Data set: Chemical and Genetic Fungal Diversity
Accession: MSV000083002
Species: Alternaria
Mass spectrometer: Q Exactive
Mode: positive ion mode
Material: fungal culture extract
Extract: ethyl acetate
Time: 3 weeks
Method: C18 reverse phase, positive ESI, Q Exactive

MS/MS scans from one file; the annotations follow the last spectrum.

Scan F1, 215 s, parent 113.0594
113.059 100 C6H9O2+ precursor
96.081 8
96.008 2
95.049 4 C6H7O+ loss of H2O
85.065 2
79.054 7
71.049 3 C4H7O+ loss of C2H2O
70.037 2
70.029 4
69.070 5 C5H9+ loss of CO2
69.033 61 C4H5O+ loss of C2H4O
68.049 5
67.054 5 C5H7+ loss of CH2O2
Scan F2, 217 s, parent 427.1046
427.105 100 C19H23O9S+ precursor
408.273 27
291.122 26 C16H19O5+ loss of C3H4O4S
279.049 38 C13H11O7+ loss of C6H12O2S
273.112 32 C16H17O4+ loss of C3H6O5S
261.039 33 C13H9O6+ loss of C6H14O3S
233.044 48 C12H9O5+ loss of C7H14O4S
195.029 26 C9H7O5+
169.049 31 C8H9O4+
167.033 34 C8H7O4+
123.080 35 C8H11O+
123.044 35 C7H7O2+
95.085 24 C7H11+
81.070 23 C6H9+
Scan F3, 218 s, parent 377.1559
377.156 100 C18H26NaO7+ precursor
360.149 4
359.182 2
359.146 39 C18H24NaO6+ loss of H2O
341.174 2
341.136 11
331.212 1
330.206 6
221.092 2
203.104 2 C11H16NaO2+ loss of C7H10O5
203.081 1
183.026 2 C6H8NaO5+ loss of C12H18O2
161.120 1
161.020 2 C7H6NaO3+
Scan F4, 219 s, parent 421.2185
421.220 100 C21H34NaO7+ precursor
404.213 6
403.209 40 C21H32NaO6+ loss of H2O
402.200 1
385.199 3
379.053 5
378.049 1
364.112 1
363.108 3
331.188 2 C18H28NaO4+ loss of C3H6O3
261.182 2 C15H26NaO2+ loss of C6H8O5
247.167 2 C14H24NaO2+ loss of C7H10O5
Scan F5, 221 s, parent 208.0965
208.096 35 C11H14NO3+ precursor
180.101 60 C10H14NO2+ loss of CO
162.091 22 C10H12NO+ loss of CH2O2
150.091 21 C9H12NO+ loss of C2H2O2
148.075 18 C9H10NO+ loss of C2H4O2
134.096 6 C9H12N+ loss of C2H2O3
122.060 34 C7H8NO+ loss of C4H6O2
120.080 38 C8H10N+ loss of C3H4O3
108.044 100 C6H6NO+ loss of C5H8O2
101.060 66 C5H9O2+ loss of C6H5NO
83.049 16 C5H7O+ loss of C6H7NO2
80.049 19 C5H6N+ loss of C6H8O3
59.049 6 C3H7O+ loss of C8H7NO2
55.054 30 C4H7+ loss of C7H7NO3
Scan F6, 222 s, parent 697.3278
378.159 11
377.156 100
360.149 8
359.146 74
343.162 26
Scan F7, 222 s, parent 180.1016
180.102 100 C10H14NO2+ precursor
150.091 18 C9H12NO+ loss of CH2O
133.101 4
121.101 10
120.044 15 C7H6NO+ loss of C3H8O
119.085 6 C9H11+ loss of CH3NO2
101.060 20 C5H9O2+ loss of C5H5N
95.049 4 C6H7O+ loss of C4H7NO
94.065 4 C6H8N+ loss of C4H6O2
93.070 4 C7H9+ loss of C3H5NO2
83.049 7 C5H7O+ loss of C5H7NO
80.049 38 C5H6N+ loss of C5H8O2
56.965 5
55.054 8 C4H7+ loss of C6H7NO2
Scan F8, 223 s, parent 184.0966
184.096 100 C9H14NO3+ precursor
167.070 20 C9H11O3+ loss of NH3
166.086 10 C9H12NO2+ loss of H2O
157.086 5 C8H13O3+ loss of HCN
142.086 3 C7H12NO2+ loss of C2H2O
142.050 3 C6H8NO3+ loss of C3H6
139.075 35 C8H11O2+ loss of CH3NO
125.059 25 C7H9O2+ loss of C2H5NO
124.075 2 C7H10NO+ loss of C2H4O2
121.101 2
121.065 3 C8H9O+ loss of CH5NO2
100.076 3 C5H10NO+ loss of C4H4O2
97.065 3 C6H9O+ loss of C3H5NO2
72.081 6 C4H10N+ loss of C5H4O3
Scan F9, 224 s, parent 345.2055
345.206 100 C21H29O4+ precursor
327.195 45 C21H27O3+ loss of H2O
309.184 19 C21H25O2+ loss of 2 H2O
229.158 31 C16H21O+ loss of C5H8O3
201.163 39 C15H21+ loss of C6H8O4
201.127 13 C14H17O+ loss of C7H12O3
199.148 14 C15H19+ loss of C6H10O4
187.148 90 C14H19+ loss of C7H10O4
159.116 25 C12H15+ loss of C9H14O4
157.101 13 C12H13+ loss of C9H16O4
145.101 45 C11H13+
119.085 12 C9H11+
109.101 24 C8H13+
87.044 27 C4H7O2+
Scan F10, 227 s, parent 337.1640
337.163 26 C18H25O6+ precursor
319.153 100 C18H23O5+ loss of H2O
301.143 45 C18H21O4+ loss of 2 H2O
283.132 29 C18H19O3+ loss of 3 H2O
255.137 21 C17H19O2+ loss of CH6O4
241.122 18 C16H17O2+ loss of C2H8O4
229.122 19 C15H17O2+ loss of C3H8O4
203.106 27 C13H15O2+ loss of C5H10O4
179.106 35 C11H15O2+ loss of C7H10O4
177.127 46 C12H17O+ loss of C6H8O5
175.111 50 C12H15O+ loss of C6H10O5
161.096 81 C11H13O+ loss of C7H12O5
133.101 27 C10H13+
119.085 26 C9H11+
Scan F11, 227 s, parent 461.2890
461.289 53 C27H41O6+ precursor
443.278 35 C27H39O5+ loss of H2O
426.271 16
425.268 100 C27H37O4+ loss of 2 H2O
420.097 27
407.257 34 C27H35O3+ loss of 3 H2O
389.246 10 C27H33O2+ loss of H8O4
378.050 20
337.215 6
329.210 17 C21H29O3+ loss of C6H12O3
311.200 13 C21H27O2+ loss of C6H14O4
267.174 6 C19H23O+ loss of C8H18O5
173.096 6 C12H13O+
123.080 10 C8H11O+
Scan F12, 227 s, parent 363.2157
363.215 26 C21H31O5+ precursor
345.206 97 C21H29O4+ loss of H2O
327.195 55 C21H27O3+ loss of 2 H2O
309.183 26 C21H25O2+ loss of 3 H2O
247.168 40
229.158 31 C16H21O+ loss of C5H10O4
205.158 25 C14H21O+ loss of C7H10O4
201.163 64 C15H21+ loss of C6H10O5
187.148 100 C14H19+ loss of C7H12O5
159.117 61 C12H15+
145.101 60 C11H13+
133.101 35 C10H13+
119.085 36 C9H11+
109.101 43 C8H13+

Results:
F1 (113.0594): Ion formula C6H9O2+; adduct and structure open.
Ranked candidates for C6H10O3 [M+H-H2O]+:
(Hydroxyethyl)methacrylate, C=C(C)C(=O)OCCO (0.39)
something else (0.61)
F2 (427.1046): Likely formula C19H22O9S ([M+H]+, ion C19H23O9S+).
Ranked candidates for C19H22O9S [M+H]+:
Cyclosulfoxicurvularin, CC1CCCC2C(C(=O)c3c(O)cc(O)cc3CC(=O)O1)C(O)(C(=O)O)C[S+]2[O-] (0.19)
something else (0.81)
F3 (377.1559): Likely formula C18H26O7 ([M+Na]+, ion C18H26NaO7+).
F4 (421.2185): Likely formula C21H34O7 ([M+Na]+, ion C21H34NaO7+).
F5 (208.0965): Ion formula C11H14NO3+; adduct and structure open.
F6 (697.3278): No annotation.
F7 (180.1016): Ion formula C10H14NO2+; adduct and structure open.
F8 (184.0966): Ion formula C9H14NO3+; adduct and structure open.
F9 (345.2055): Ion formula C21H29O4+; adduct and structure open.
F10 (337.1640): Ion formula C18H25O6+; adduct and structure open.
F11 (461.2890): Ion formula C27H41O6+; adduct and structure open.
F12 (363.2157): Ion formula C21H31O5+; adduct and structure open.
